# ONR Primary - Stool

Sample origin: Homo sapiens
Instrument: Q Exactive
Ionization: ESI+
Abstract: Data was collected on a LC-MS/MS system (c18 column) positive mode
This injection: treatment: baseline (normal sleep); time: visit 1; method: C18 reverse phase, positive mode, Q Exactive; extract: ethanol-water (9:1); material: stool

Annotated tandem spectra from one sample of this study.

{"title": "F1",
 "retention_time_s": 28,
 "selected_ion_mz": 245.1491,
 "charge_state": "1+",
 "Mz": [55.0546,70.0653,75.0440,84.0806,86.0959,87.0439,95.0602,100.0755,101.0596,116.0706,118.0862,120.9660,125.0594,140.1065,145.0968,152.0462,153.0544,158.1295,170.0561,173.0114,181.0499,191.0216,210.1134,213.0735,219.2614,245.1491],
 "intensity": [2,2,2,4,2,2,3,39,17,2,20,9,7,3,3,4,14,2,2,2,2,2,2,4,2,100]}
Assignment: Composition C11H21N2O4+; not identified further. Likely class: Carboxylic acids and derivatives. Estimated probability 0.98.

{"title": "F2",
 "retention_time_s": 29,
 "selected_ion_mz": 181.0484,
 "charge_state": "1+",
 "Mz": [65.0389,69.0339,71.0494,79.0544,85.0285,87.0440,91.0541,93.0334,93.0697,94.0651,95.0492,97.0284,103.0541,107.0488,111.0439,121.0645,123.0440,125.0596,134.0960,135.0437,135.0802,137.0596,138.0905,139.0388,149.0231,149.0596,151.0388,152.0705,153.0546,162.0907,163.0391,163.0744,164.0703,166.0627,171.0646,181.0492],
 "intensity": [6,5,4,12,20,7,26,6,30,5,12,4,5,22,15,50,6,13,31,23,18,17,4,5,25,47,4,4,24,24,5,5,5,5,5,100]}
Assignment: Composition C9H9O4+; not identified further. Estimated probability 0.99.

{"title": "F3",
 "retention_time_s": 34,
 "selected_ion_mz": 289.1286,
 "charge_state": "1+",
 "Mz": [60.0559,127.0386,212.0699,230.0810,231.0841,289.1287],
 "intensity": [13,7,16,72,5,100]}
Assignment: Fragment formulas: 230.0810 C13H12NO3+, 212.0699 C13H10NO2+, 127.0386 C6H7O3+. Tentative composition C14H17N4O3+. Estimated probability 0.63.

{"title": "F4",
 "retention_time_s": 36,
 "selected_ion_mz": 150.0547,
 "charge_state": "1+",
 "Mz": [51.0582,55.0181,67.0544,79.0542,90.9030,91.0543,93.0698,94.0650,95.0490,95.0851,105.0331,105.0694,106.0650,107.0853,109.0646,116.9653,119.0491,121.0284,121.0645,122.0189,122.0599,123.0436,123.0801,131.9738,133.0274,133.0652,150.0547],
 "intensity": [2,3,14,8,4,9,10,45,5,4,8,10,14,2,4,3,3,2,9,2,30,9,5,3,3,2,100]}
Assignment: Composition C8H8NO2+; not identified further. Estimated probability 1.00.

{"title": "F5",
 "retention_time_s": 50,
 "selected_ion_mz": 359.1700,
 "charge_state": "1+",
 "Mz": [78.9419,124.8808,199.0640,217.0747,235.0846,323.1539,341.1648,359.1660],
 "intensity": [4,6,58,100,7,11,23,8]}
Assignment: Unassigned.

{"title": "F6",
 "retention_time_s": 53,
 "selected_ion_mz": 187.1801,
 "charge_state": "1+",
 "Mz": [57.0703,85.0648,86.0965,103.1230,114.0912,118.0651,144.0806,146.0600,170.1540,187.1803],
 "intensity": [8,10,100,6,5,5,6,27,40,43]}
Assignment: C10H23N2O+; most likely C10H22N2O as [M+H]+. No structure assigned. Likely class: Carboximidic acids and derivatives. Estimated probability 0.99.
Chance of each structure for C10H22N2O [M+H]+: C5:0 Cadaverine, CCCCC(=O)NCCCCCN (in silico): 0.08 | N-(5-aminopentyl)-3-methylbutanamide, CC(C)CC(=O)NCCCCCN (in silico): 0.04 | none of these: 0.88

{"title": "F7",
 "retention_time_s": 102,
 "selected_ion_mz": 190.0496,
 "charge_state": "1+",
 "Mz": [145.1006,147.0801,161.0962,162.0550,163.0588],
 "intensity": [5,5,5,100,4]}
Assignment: C10H8NO3+; most likely C10H7NO3 as [M+H]+. No structure assigned. Estimated probability 0.90.
Chance of each structure: Kynurenic acid, O=C(O)c1cc(=O)c2ccccc2[nH]1 as [M+H]+: 0.39 | 2-oxo-3-phenyl-1,3-oxazol-3-ium-3-carbaldehyde, O=C[N+]1(c2ccccc2)C=COC1=O as [M]+: 0.04 | (8-hydroxyquinolin-2-yl) formate, O=COc1ccc2cccc(O)c2n1 as [M+H]+: 0.04 | none of these: 0.53

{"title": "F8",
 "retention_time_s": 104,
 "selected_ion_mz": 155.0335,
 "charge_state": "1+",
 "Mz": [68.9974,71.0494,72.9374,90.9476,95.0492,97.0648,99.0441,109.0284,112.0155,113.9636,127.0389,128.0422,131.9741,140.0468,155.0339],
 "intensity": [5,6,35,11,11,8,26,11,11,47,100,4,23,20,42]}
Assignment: Fragments: 127.0389 C6H7O3+, 109.0284 C6H5O2+, 99.0441 C5H7O2+. C7H7O4+; most likely C7H6O4 as [M+H]+. No structure assigned. Estimated probability 0.95.
